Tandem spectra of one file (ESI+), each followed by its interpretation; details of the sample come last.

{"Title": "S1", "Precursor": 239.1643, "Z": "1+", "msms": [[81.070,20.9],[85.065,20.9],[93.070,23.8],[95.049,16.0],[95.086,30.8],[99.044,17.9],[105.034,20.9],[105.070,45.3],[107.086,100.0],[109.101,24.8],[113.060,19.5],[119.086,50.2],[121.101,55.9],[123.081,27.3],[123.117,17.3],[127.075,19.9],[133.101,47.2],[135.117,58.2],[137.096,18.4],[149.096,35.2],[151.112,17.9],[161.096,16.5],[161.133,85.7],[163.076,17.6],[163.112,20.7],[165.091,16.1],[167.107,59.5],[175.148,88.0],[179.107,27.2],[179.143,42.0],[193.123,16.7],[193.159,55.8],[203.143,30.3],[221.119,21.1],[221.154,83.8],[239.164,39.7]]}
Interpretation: Ion C14H23O3+, likely [M+H]+ of C14H22O3; structure open. Estimated probability 0.86. Observed at 421 s.
Annotated peaks: 239.164 C14H23O3+ precursor; 221.154 C14H21O2+ (loss of H2O); 203.143 C14H19O+ (loss of 2 H2O); 193.159 C13H21O+ (loss of CH2O2); 193.123 C12H17O2+ (loss of C2H6O); 179.143 C12H19O+ (loss of C2H4O2); 179.107 C11H15O2+ (loss of C3H8O); 175.148 C13H19+ (loss of CH2O2 + H2O); 167.107 C10H15O2+ (loss of C4H8O); 165.091 C10H13O2+ (loss of C4H10O); 163.112 C11H15O+ (loss of C3H8O2); 161.133 C12H17+ (loss of C2H6O3); 161.096 C11H13O+ (loss of C3H10O2); 151.112 C10H15O+ (loss of C4H8O2); 149.096 C10H13O+ (loss of C4H10O2); 137.096 C9H13O+; 135.117 C10H15+; 133.101 C10H13+; 127.075 C7H11O2+; 123.117 C9H15+; 123.081 C8H11O+; 121.101 C9H13+; 119.086 C9H11+; 113.060 C6H9O2+; 109.101 C8H13+; 107.086 C8H11+; 105.070 C8H9+; 105.034 C7H5O+; 99.044 C5H7O2+; 95.086 C7H11+; 95.049 C6H7O+; 93.070 C7H9+; 85.065 C5H9O+; 81.070 C6H9+

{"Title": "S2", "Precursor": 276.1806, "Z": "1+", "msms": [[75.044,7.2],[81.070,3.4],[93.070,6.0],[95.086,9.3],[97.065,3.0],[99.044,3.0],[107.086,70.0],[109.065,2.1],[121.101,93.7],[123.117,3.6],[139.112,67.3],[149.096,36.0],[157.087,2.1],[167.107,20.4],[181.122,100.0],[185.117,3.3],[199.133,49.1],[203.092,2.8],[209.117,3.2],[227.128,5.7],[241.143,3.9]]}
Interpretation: The ion is C13H26NO5+. Estimated probability 1.00. Observed at 427 s.
Annotated peaks: 227.128 C12H19O4+ (loss of CH7NO); 199.133 C11H19O3+ (loss of C2H7NO2); 181.122 C11H17O2+ (loss of C2H9NO3); 167.107 C10H15O2+; 149.096 C10H13O+; 139.112 C9H15O+; 121.101 C9H13+; 107.086 C8H11+; 95.086 C7H11+; 93.070 C7H9+; 75.044 C3H7O2+

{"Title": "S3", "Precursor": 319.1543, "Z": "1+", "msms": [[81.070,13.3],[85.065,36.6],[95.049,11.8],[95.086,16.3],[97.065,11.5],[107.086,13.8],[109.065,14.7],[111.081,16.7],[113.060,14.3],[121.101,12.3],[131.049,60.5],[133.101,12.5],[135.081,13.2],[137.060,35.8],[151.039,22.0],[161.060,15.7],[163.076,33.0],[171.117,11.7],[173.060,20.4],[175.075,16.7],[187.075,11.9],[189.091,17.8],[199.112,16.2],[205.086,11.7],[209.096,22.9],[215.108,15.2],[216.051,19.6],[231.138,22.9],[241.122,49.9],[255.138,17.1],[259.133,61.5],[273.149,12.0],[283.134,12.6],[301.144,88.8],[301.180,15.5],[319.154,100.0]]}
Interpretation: The ion is C18H23O5+. Estimated probability 0.99. Observed at 423 s.
Annotated peaks: 319.154 C18H23O5+ precursor; 301.144 C18H21O4+ (loss of H2O); 283.134 C18H19O3+ (loss of 2 H2O); 273.149 C17H21O3+ (loss of CH2O2); 259.133 C16H19O3+ (loss of C2H4O2); 255.138 C17H19O2+ (loss of CH2O2 + H2O); 241.122 C16H17O2+ (loss of C2H6O3); 231.138 C15H19O2+ (loss of C3H4O3); 215.108 C14H15O2+; 209.096 C15H13O+; 205.086 C12H13O3+; 199.112 C14H15O+; 189.091 C12H13O2+; 187.075 C12H11O2+; 175.075 C11H11O2+; 173.060 C11H9O2+; 171.117 C13H15+; 163.076 C10H11O2+; 161.060 C10H9O2+; 151.039 C8H7O3+; 137.060 C8H9O2+; 135.081 C9H11O+; 133.101 C10H13+; 131.049 C9H7O+; 121.101 C9H13+; 113.060 C6H9O2+; 111.081 C7H11O+; 109.065 C7H9O+; 107.086 C8H11+; 97.065 C6H9O+; 95.086 C7H11+; 95.049 C6H7O+; 85.065 C5H9O+; 81.070 C6H9+

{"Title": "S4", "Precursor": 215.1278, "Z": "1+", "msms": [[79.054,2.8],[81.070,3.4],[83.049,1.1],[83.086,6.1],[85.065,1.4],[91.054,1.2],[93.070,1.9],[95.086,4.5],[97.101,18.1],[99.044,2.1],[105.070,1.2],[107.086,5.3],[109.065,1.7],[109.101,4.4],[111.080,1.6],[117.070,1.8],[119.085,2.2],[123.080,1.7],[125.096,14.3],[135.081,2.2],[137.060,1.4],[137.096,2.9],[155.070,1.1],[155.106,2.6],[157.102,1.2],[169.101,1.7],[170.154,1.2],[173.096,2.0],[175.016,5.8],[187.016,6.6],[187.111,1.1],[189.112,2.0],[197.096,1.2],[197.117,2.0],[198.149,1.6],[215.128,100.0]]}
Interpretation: The ion is C11H19O4+. Estimated probability 1.00. Observed at 427 s.
Annotated peaks: 215.128 C11H19O4+ precursor; 197.117 C11H17O3+ (loss of H2O); 189.112 C9H17O4+ (loss of C2H2); 155.106 C9H15O2+ (loss of C2H4O2); 155.070 C8H11O3+ (loss of C3H8O); 137.096 C9H13O+ (loss of C2H6O3); 137.060 C8H9O2+ (loss of C3H10O2); 135.081 C9H11O+ (loss of C2H8O3); 125.096 C8H13O+ (loss of C3H6O3); 123.080 C8H11O+ (loss of C3H8O3); 119.085 C9H11+ (loss of C2H8O4); 117.070 C9H9+ (loss of C2H10O4); 111.080 C7H11O+; 109.101 C8H13+; 109.065 C7H9O+; 107.086 C8H11+; 105.070 C8H9+; 99.044 C5H7O2+; 97.101 C7H13+; 95.086 C7H11+; 93.070 C7H9+; 91.054 C7H7+; 85.065 C5H9O+; 83.086 C6H11+; 83.049 C5H7O+; 81.070 C6H9+; 79.054 C6H7+

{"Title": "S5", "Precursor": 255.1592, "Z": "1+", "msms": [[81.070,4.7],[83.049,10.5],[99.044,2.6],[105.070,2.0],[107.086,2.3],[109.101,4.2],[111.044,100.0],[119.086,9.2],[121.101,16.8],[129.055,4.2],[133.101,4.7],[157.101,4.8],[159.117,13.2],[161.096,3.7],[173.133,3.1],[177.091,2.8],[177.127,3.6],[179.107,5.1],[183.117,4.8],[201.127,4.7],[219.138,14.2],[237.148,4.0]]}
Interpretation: Ion C14H23O4+, likely [M+H]+ of C14H22O4; structure open. Estimated probability 0.98. Observed at 424 s.
Annotated peaks: 237.148 C14H21O3+ (loss of H2O); 219.138 C14H19O2+ (loss of 2 H2O); 201.127 C14H17O+ (loss of 3 H2O); 183.117 C14H15+ (loss of H8O4); 179.107 C11H15O2+ (loss of C3H8O2); 159.117 C12H15+ (loss of C2H8O4); 157.101 C12H13+ (loss of C2H10O4); 133.101 C10H13+; 129.055 C6H9O3+; 121.101 C9H13+; 119.086 C9H11+; 111.044 C6H7O2+; 109.101 C8H13+; 83.049 C5H7O+; 81.070 C6H9+

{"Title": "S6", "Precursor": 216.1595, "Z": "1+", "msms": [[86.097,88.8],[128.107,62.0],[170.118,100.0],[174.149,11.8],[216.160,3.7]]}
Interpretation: Best structure, with high confidence: Ethyl 3-(N-butylacetamido)propionate, CCCCN(CCC(=O)OCC)C(C)=O (C11H21NO3, [M+H]+). Estimated probability 0.96. Observed at 421 s.
Annotated peaks: 216.160 C11H22NO3+ precursor; 174.149 C9H20NO2+ (loss of C2H2O); 170.118 C9H16NO2+ (loss of C2H6O); 128.107 C7H14NO+ (loss of C4H8O2); 86.097 C5H12N+
Candidates for C11H21NO3 [M+H]+, with the chance of each: 96% Ethyl 3-(N-butylacetamido)propionate, CCCCN(CCC(=O)OCC)C(C)=O; 4% not listed

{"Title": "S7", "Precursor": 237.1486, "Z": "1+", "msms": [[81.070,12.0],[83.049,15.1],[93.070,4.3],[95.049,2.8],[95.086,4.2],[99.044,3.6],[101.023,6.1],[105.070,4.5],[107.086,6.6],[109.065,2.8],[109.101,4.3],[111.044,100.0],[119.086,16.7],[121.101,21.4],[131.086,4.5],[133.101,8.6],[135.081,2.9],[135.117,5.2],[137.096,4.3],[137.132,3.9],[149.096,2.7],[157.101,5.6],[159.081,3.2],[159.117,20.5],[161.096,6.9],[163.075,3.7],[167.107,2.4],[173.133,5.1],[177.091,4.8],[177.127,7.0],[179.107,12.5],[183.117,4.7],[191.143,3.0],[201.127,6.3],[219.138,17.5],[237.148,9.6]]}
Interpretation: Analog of 7-methylidene-10-oxo-4-propan-2-ylundec-5-enoic acid (C=C(C=CC(CCC(=O)O)C(C)C)CCC(C)=O); mass difference -16.0313, -CH4. That gives C14H20O3 ([M+H]+). The scaffold is a hypothesis. Observed at 428 s.
Annotated peaks: 237.148 C14H21O3+ precursor; 219.138 C14H19O2+ (loss of H2O); 201.127 C14H17O+ (loss of 2 H2O); 183.117 C14H15+ (loss of 3 H2O); 179.107 C11H15O2+ (loss of C3H6O); 177.127 C12H17O+ (loss of C2H4O2); 173.133 C13H17+ (loss of CH2O2 + H2O); 163.075 C10H11O2+ (loss of C4H10O); 161.096 C11H13O+ (loss of C3H8O2); 159.117 C12H15+ (loss of C2H6O3); 159.081 C11H11O+ (loss of C3H10O2); 157.101 C12H13+ (loss of C2H8O3); 137.096 C9H13O+; 135.117 C10H15+; 133.101 C10H13+; 131.086 C10H11+; 121.101 C9H13+; 119.086 C9H11+; 111.044 C6H7O2+; 109.101 C8H13+; 109.065 C7H9O+; 107.086 C8H11+; 105.070 C8H9+; 99.044 C5H7O2+; 95.086 C7H11+; 95.049 C6H7O+; 93.070 C7H9+; 81.070 C6H9+

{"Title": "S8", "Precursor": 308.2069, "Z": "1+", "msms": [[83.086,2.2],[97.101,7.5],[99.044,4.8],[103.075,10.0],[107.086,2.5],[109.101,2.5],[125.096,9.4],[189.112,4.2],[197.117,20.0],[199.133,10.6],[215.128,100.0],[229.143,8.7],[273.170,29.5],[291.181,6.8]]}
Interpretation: Ion C14H30NO6+, likely [M+NH4]+ of C14H26O6; structure open. Estimated probability 1.00. Observed at 426 s.
Annotated peaks: 291.181 C14H27O6+ (loss of NH3); 273.170 C14H25O5+ (loss of H2O + NH3); 229.143 C12H21O4+ (loss of C2H9NO2); 215.128 C11H19O4+ (loss of C3H11NO2); 199.133 C11H19O3+; 197.117 C11H17O3+; 189.112 C9H17O4+; 125.096 C8H13O+; 103.075 C5H11O2+; 99.044 C5H7O2+; 97.101 C7H13+
Candidates for C14H26O6 [M+NH4]+, with the chance of each: 13% COCCOCCOC(=O)CCCCCCCC(=O)O (in silico); 87% not listed

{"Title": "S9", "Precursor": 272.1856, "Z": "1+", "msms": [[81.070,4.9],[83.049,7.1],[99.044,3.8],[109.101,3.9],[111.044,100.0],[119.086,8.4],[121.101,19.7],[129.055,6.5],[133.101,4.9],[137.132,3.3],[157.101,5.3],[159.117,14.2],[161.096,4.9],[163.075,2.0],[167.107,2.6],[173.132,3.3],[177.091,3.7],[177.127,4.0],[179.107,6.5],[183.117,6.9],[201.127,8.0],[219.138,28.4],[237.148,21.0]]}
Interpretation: The ion is C14H26NO4+. Estimated probability 1.00. Observed at 426 s.
Annotated peaks: 237.148 C14H21O3+ (loss of H2O + NH3); 219.138 C14H19O2+ (loss of 2 H2O + NH3); 201.127 C14H17O+ (loss of H9NO3); 183.117 C14H15+ (loss of H11NO4); 179.107 C11H15O2+ (loss of C3H11NO2); 177.127 C12H17O+ (loss of C2H9NO3); 161.096 C11H13O+; 159.117 C12H15+; 157.101 C12H13+; 133.101 C10H13+; 129.055 C6H9O3+; 121.101 C9H13+; 119.086 C9H11+; 111.044 C6H7O2+; 83.049 C5H7O+; 81.070 C6H9+

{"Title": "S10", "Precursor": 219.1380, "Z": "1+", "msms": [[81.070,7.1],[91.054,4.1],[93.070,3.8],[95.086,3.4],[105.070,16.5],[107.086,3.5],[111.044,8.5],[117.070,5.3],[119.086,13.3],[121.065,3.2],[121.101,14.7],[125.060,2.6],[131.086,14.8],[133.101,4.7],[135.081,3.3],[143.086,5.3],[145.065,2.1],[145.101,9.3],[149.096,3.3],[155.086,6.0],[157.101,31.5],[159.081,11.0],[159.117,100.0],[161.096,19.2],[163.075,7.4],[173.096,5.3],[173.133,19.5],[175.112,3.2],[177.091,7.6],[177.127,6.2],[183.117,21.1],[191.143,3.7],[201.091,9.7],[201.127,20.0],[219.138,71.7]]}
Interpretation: The ion is C14H19O2+. Possibly formed in the source. Estimated probability 1.00. Observed at 426 s.
Annotated peaks: 219.138 C14H19O2+ precursor; 201.127 C14H17O+ (loss of H2O); 183.117 C14H15+ (loss of 2 H2O); 177.127 C12H17O+ (loss of C2H2O); 177.091 C11H13O2+ (loss of C3H6); 173.133 C13H17+ (loss of CH2O2); 173.096 C12H13O+ (loss of C2H6O); 163.075 C10H11O2+ (loss of C4H8); 161.096 C11H13O+ (loss of C3H6O); 159.117 C12H15+ (loss of C2H4O2); 159.081 C11H11O+ (loss of C3H8O); 157.101 C12H13+ (loss of C2H6O2); 155.086 C12H11+ (loss of C2H8O2); 145.101 C11H13+ (loss of C3H6O2); 143.086 C11H11+ (loss of C3H8O2); 133.101 C10H13+ (loss of C4H6O2); 131.086 C10H11+ (loss of C4H8O2); 121.101 C9H13+ (loss of C5H6O2); 119.086 C9H11+; 117.070 C9H9+; 111.044 C6H7O2+; 105.070 C8H9+; 91.054 C7H7+; 81.070 C6H9+

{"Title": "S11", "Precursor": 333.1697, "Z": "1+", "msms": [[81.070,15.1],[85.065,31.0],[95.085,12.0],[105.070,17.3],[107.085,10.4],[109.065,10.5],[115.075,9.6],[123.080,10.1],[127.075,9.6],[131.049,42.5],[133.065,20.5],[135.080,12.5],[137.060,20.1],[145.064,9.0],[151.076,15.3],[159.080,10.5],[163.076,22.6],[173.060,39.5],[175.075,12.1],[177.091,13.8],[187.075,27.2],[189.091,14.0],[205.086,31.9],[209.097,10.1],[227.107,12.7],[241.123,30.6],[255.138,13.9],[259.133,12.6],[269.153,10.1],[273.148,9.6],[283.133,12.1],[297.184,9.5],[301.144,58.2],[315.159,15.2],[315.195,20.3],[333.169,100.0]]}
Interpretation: The ion is C19H25O5+. Estimated probability 1.00. Observed at 423 s.
Annotated peaks: 333.169 C19H25O5+ precursor; 315.159 C19H23O4+ (loss of H2O); 301.144 C18H21O4+ (loss of CH4O); 283.133 C18H19O3+ (loss of CH6O2); 273.148 C17H21O3+ (loss of C2H4O2); 269.153 C18H21O2+ (loss of CH2O2 + H2O); 259.133 C16H19O3+ (loss of C3H6O2); 255.138 C17H19O2+ (loss of C2H6O3); 241.123 C16H17O2+ (loss of C3H8O3); 227.107 C15H15O2+; 205.086 C12H13O3+; 189.091 C12H13O2+; 187.075 C12H11O2+; 177.091 C11H13O2+; 175.075 C11H11O2+; 173.060 C11H9O2+; 163.076 C10H11O2+; 159.080 C11H11O+; 151.076 C9H11O2+; 145.064 C10H9O+; 137.060 C8H9O2+; 135.080 C9H11O+; 133.065 C9H9O+; 131.049 C9H7O+; 127.075 C7H11O2+; 123.080 C8H11O+; 115.075 C6H11O2+; 109.065 C7H9O+; 107.085 C8H11+; 105.070 C8H9+; 95.085 C7H11+; 85.065 C5H9O+; 81.070 C6H9+

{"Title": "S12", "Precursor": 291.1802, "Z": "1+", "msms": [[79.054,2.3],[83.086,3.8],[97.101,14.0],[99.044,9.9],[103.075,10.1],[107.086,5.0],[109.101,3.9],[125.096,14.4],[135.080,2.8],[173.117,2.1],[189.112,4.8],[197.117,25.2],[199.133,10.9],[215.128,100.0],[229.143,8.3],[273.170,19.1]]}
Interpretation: The ion is C14H27O6+. Estimated probability 1.00. Observed at 426 s.
Annotated peaks: 273.170 C14H25O5+ (loss of H2O); 229.143 C12H21O4+ (loss of C2H6O2); 215.128 C11H19O4+ (loss of C3H8O2); 199.133 C11H19O3+ (loss of C3H8O3); 197.117 C11H17O3+ (loss of C3H10O3); 189.112 C9H17O4+; 125.096 C8H13O+; 107.086 C8H11+; 103.075 C5H11O2+; 99.044 C5H7O2+; 97.101 C7H13+

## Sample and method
Source given for the study: environmental samples
Acquired on: Q Exactive
Study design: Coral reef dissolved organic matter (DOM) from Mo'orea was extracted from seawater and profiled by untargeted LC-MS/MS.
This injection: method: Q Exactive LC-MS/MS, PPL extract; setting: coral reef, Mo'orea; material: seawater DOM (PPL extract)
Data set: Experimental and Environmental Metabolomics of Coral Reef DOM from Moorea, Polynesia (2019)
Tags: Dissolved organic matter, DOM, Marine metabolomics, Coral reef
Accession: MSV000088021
